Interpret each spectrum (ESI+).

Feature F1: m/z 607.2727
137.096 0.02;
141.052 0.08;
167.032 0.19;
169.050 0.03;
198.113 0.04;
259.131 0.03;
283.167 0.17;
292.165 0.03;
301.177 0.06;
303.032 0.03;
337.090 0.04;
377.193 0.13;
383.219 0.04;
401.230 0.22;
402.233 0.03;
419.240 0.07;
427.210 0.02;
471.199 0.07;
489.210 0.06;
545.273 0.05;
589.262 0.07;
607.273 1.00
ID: Ion C29H44NaO12+, likely [M+Na]+ of C29H44O12; structure open. Estimated probability 0.99. tR 241 s.

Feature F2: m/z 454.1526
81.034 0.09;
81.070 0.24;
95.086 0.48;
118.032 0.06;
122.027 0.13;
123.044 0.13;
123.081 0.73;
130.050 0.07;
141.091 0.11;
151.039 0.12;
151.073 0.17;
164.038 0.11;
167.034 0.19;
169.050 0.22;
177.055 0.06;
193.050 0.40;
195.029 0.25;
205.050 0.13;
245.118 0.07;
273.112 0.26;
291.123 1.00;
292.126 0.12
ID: Ion C21H28NO8S+, likely [M+H]+ of C21H27NO8S; structure open. Class: Carboxylic acids and derivatives. Estimated probability 0.96. tR 242 s.
Ranked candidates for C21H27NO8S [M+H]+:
  CC(=O)NC(CSC1CCCC(C)OC(=O)Cc2cc(O)cc(O)c2C(=O)C1)C(=O)O (in silico) 20%
  none of these 80%

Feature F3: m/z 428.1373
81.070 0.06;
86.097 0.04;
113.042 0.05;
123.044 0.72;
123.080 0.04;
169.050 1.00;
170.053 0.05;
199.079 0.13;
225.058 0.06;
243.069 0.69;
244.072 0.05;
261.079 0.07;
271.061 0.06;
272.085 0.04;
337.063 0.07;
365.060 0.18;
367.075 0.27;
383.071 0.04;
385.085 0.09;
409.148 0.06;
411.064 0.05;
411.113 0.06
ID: Ion C19H26NO8S+, likely [M+NH4]+ of C19H22O8S; structure open. Estimated probability 0.96. tR 245 s.
Ranked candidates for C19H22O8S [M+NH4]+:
  Cyclothiocurvularin A, CC1CCCC2SCC(O)(C(=O)O)C2C(=O)c2c(O)cc(O)cc2CC(=O)O1 9%
  CC1CCCC(SCC(=O)C(=O)O)CC(=O)c2c(O)cc(O)cc2CC(=O)O1 (in silico) 4%
  none of these 87%

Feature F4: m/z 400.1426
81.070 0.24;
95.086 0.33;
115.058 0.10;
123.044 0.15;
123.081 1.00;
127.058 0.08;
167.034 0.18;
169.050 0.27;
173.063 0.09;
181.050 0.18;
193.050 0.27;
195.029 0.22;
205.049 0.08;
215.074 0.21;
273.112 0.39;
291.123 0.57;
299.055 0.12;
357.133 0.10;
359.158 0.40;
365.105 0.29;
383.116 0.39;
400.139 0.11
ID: Ion C18H26NO7S+, likely [M+NH4]+ of C18H22O7S; structure open. Estimated probability 0.99. tR 247 s.
Ranked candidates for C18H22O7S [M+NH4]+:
  CC1CCCC(SCC(=O)O)CC(=O)c2c(O)cc(O)cc2CC(=O)O1 (in silico) 16%
  none of these 84%

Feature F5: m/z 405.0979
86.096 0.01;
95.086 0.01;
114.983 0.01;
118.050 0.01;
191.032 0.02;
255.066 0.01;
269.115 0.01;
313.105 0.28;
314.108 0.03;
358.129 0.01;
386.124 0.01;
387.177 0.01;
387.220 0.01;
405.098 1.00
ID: Ion C18H22NaO7S+, likely [M+Na]+ of C18H22O7S; structure open. Class: Macrolides and analogues. Estimated probability 0.98. tR 247 s.
Ranked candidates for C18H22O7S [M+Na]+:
  CC1CCCC(SCC(=O)O)CC(=O)c2c(O)cc(O)cc2CC(=O)O1 (in silico) 16%
  none of these 84%

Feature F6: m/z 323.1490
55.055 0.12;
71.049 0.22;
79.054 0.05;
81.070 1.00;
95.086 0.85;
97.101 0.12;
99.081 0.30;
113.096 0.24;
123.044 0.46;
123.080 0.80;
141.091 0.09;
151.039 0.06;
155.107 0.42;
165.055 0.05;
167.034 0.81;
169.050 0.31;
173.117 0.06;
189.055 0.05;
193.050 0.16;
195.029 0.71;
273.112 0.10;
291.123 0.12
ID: The ion is C17H23O6+. Estimated probability 1.00. tR 247 s.

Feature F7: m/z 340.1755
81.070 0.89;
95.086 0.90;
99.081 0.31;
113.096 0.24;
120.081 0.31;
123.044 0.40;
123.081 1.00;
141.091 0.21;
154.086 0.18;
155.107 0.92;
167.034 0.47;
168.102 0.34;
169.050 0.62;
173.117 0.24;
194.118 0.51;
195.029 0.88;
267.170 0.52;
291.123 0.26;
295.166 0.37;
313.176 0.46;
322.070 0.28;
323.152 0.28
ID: The ion is C17H26NO6+. Estimated probability 1.00. tR 249 s.

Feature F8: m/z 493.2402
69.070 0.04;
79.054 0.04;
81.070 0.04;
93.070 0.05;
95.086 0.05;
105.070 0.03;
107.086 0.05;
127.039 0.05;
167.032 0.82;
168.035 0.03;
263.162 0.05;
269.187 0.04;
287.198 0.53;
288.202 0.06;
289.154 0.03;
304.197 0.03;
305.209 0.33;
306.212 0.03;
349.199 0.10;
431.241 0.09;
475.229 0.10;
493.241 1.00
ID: Ion C24H38NaO9+, likely [M+Na]+ of C24H38O9; structure open. Estimated probability 0.99. tR 253 s.

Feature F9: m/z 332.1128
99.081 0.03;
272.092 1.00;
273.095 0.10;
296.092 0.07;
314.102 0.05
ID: Ion formula probably C17H18NO6+. Estimated probability 0.81. tR 257 s.

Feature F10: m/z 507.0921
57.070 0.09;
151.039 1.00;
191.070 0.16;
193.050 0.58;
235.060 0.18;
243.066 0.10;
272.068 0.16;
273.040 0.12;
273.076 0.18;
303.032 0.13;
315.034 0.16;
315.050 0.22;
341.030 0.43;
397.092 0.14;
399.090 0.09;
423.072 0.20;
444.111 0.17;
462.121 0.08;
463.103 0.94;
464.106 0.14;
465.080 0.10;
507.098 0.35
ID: The ion is C26H19O11+. Estimated probability 0.98. tR 259 s.

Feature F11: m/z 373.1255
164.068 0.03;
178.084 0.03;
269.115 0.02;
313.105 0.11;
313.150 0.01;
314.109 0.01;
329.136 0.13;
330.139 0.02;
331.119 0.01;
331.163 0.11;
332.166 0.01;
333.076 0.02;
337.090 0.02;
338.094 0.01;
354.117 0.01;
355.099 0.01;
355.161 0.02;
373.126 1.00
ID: Ion C18H22NaO7+, likely [M+Na]+ of C18H22O7; structure open. Estimated probability 0.95. tR 264 s.

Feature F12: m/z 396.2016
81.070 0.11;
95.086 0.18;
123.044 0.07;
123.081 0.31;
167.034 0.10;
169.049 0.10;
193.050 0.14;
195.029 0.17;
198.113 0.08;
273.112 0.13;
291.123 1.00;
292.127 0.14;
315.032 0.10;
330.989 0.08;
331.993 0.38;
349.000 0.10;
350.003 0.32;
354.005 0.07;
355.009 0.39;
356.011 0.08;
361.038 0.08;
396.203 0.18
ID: Ion C20H30NO7+, likely [M+NH4]+ of C20H26O7; structure open. Estimated probability 0.99. tR 268 s.

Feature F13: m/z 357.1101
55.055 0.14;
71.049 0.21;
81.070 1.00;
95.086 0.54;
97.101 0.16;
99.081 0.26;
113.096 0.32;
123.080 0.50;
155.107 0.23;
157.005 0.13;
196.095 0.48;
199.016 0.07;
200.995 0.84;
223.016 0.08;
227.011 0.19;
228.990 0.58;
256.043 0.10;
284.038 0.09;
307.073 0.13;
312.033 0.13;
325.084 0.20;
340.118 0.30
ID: Ion C17H22ClO6+, likely [M+H]+ of C17H21ClO6; structure open. Estimated probability 0.99. tR 269 s.
Ranked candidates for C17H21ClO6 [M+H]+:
  COC1CCCC(C)OC(=O)Cc2c(Cl)c(O)cc(O)c2C(=O)C1 (in silico) 19%
  COC1CCCC(C)OC(=O)c2c(O)cc(O)c(Cl)c2CC(=O)C1 (in silico) 4%
  none of these 77%

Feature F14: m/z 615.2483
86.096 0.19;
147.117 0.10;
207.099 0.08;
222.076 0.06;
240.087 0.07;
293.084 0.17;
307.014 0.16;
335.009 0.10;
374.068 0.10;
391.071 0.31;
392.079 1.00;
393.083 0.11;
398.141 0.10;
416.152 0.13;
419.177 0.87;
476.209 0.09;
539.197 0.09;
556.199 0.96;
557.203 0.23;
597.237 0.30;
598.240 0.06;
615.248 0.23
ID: C36H34F3N2O4+ fits the precursor and fragments; [M+H]+ of C36H33F3N2O4. Structure not assigned. tR 272 s.

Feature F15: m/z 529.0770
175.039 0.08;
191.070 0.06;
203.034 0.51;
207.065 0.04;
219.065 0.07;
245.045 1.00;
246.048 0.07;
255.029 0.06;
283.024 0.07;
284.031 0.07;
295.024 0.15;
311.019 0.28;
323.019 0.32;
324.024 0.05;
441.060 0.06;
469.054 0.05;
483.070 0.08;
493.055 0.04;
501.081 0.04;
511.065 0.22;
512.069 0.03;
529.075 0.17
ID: Ion C28H17O11+, likely [M+H]+ of C28H16O11; structure open. Estimated probability 0.98. tR 273 s.

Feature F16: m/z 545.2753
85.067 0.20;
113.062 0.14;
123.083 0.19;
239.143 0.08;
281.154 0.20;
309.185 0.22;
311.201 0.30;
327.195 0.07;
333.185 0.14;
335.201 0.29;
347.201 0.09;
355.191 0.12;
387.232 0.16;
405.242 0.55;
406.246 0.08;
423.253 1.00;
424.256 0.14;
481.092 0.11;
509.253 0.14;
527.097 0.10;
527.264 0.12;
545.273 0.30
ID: The ion is C30H41O9+. Estimated probability 0.95. tR 276 s.

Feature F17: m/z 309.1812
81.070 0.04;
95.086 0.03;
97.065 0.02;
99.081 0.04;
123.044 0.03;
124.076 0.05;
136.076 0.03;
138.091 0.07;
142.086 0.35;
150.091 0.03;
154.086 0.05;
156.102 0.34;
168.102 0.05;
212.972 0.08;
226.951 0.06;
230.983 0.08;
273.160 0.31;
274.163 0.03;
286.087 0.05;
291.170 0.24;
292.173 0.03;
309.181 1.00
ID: Ion formula probably C16H25N2O4+. Estimated probability 0.59. tR 278 s.

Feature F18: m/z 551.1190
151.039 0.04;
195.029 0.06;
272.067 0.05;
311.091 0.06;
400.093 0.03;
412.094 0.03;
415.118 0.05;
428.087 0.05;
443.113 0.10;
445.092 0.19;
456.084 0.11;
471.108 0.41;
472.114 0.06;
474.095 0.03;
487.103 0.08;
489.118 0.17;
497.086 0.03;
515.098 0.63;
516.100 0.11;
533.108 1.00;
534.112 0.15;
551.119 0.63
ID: Ion C28H23O12+, likely [M+H]+ of C28H22O12; structure open. Estimated probability 0.91. tR 279 s.

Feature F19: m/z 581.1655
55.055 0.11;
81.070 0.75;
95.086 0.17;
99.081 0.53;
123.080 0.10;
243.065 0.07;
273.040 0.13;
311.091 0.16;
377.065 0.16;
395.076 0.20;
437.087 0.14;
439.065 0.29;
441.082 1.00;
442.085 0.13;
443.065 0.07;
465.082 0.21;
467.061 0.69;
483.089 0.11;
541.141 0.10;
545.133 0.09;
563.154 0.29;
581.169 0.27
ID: Ion formula probably C30H29O12+. Estimated probability 0.71. tR 280 s.

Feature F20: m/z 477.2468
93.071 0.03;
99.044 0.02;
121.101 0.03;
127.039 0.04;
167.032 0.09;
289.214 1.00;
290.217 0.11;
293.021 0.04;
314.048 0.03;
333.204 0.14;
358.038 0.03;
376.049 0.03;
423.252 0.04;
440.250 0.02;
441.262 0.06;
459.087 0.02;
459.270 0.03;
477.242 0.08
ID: Ion C24H38NaO8+, likely [M+Na]+ of C24H38O8; structure open. Estimated probability 0.96. tR 281 s.

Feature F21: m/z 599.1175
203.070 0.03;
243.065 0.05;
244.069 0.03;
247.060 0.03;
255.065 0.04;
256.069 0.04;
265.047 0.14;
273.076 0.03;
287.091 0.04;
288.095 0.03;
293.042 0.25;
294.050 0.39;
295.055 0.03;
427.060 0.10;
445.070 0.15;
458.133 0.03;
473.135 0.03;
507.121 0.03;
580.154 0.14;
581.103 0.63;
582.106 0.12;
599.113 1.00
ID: No confident match or formula. tR 282 s.

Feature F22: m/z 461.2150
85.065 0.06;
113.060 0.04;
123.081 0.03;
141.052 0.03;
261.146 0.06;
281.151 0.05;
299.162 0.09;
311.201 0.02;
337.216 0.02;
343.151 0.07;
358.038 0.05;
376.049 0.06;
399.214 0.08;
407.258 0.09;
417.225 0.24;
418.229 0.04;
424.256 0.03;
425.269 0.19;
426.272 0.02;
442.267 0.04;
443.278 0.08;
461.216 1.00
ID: Ion C23H34NaO8+, likely [M+Na]+ of C23H34O8; structure open. Estimated probability 0.99. tR 286 s.
Ranked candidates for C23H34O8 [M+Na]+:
  Ascospiroketal B, CC(CC=CC=CC1CCC2(CC3OC(=O)C(C)(CO)C3O2)O1)OC(=O)C(C)C(C)O 9%
  Ascospiroketal A, CC(CC=CC=CC1CCC2(CC3OCC(C)(C(=O)O)C3O2)O1)OC(=O)C(C)C(C)O 7%
  none of these 84%

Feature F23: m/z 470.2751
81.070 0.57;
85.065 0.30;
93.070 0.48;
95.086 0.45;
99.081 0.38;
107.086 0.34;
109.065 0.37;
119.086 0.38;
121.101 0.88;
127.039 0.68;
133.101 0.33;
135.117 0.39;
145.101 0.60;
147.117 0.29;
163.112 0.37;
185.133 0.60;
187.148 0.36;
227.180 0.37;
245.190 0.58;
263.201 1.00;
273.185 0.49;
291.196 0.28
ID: Ion C24H40NO8+, likely [M+NH4]+ of C24H36O8; structure open. Estimated probability 0.99. tR 287 s.

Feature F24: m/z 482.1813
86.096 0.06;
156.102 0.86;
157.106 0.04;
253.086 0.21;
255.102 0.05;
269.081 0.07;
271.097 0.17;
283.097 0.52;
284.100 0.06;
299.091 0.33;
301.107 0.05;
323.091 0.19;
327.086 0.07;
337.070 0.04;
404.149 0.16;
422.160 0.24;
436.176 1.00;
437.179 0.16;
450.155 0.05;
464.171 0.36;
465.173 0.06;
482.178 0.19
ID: The ion is C26H28NO8+. Estimated probability 1.00. tR 294 s.

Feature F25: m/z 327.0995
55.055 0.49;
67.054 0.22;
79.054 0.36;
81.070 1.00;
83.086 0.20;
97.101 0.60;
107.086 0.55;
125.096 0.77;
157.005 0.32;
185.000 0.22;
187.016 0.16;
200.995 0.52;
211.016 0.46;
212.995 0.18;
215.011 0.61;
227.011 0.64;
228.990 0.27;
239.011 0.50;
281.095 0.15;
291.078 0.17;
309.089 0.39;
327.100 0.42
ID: Ion C16H20ClO5+, likely [M+H]+ of C16H19ClO5; structure open. Estimated probability 0.93. tR 295 s.
Ranked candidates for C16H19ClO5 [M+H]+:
  CC1CCCCCC(=O)Cc2c(Cl)c(O)cc(O)c2C(=O)O1 7%
  CC1CCCCCC(=O)c2c(O)cc(O)c(Cl)c2CC(=O)O1 (in silico) 3%
  none of these 90%

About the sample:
Organism: Alternaria
Instrument: Q Exactive
Study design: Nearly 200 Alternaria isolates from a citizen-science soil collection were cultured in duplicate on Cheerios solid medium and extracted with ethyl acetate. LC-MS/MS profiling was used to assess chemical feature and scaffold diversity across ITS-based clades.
Time: 3 weeks
Material: fungal culture extract
Method: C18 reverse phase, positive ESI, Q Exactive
Extract: ethyl acetate
Title: Chemical and Genetic Fungal Diversity
Keywords: LCMS, ALTERNARIA
